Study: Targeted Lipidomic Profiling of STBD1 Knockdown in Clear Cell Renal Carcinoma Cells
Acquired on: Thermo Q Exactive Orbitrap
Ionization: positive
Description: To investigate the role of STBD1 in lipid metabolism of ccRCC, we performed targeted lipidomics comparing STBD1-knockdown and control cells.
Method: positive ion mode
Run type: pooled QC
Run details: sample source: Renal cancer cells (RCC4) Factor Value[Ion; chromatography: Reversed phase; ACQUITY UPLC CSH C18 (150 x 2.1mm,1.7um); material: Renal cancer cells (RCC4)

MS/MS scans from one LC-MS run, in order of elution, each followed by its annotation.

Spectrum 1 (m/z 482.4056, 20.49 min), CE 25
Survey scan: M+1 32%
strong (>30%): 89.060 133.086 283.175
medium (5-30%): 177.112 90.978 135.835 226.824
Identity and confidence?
Ion C25H56NO7+, likely [M+NH4]+ of C25H52O7; structure open.
Possible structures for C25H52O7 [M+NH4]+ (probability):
- CCCCCCCCCCCCCOCCOCCOCCOCCOCCOCCO 28%
- CCCCCCCCCCCC(C)OCCOCCOCCOCCOCCOCCO (in silico) 6%
- something else 66%

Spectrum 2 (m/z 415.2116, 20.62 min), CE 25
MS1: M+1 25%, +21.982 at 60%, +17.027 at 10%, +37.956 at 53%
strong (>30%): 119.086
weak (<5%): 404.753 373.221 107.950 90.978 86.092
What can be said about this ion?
The ion is C24H31O6+.
Possible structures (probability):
- Schizandrin, COc1cc2c(c(OC)c1OC)-c1c(cc(OC)c(OC)c1OC)CC(C)(O)C(C)C2 as [M+H-H2O]+ 47%
- Dimethyldibenzylidene sorbitol, Cc1ccc(C2OC3COC(c4ccc(C)c(C)c4)OC3C(C(O)CO)O2)cc1C as [M+H]+ 6%
- something else 47%

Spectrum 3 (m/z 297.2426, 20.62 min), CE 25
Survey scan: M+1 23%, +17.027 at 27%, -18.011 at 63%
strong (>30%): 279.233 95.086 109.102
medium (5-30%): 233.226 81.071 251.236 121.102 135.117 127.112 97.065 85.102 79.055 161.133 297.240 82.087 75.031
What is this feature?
Peaks explained: 279.233 C18H31O2+, 95.086 C7H11+. The ion is C18H33O3+.

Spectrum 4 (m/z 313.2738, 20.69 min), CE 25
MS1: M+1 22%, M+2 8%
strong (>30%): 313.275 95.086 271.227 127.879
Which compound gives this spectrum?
The ion is C19H37O3+.

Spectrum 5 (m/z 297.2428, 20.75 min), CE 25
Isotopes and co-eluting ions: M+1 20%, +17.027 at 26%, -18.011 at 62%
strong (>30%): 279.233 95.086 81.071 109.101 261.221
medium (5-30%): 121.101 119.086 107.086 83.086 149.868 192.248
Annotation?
Assigned ions: 279.233 C18H31O2+, 109.101 C8H13+, 95.086 C7H11+, 81.071 C6H9+. The ion is C18H33O3+.

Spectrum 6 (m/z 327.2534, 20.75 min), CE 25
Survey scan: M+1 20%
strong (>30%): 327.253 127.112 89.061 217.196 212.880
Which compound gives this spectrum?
Ion C19H35O4+, likely [M+H]+ of C19H34O4; structure open.

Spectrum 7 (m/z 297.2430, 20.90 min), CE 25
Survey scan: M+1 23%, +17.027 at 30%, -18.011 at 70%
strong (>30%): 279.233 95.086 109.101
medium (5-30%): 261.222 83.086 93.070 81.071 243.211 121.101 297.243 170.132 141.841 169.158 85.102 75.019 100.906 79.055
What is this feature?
Peaks explained: 279.233 C18H31O2+, 261.222 C18H29O+, 109.101 C8H13+, 95.086 C7H11+. The ion is C18H33O3+.

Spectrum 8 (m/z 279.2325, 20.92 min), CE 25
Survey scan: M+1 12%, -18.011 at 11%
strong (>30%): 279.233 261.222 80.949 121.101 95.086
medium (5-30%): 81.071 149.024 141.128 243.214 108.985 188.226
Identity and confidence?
The ion is C18H31O2+.
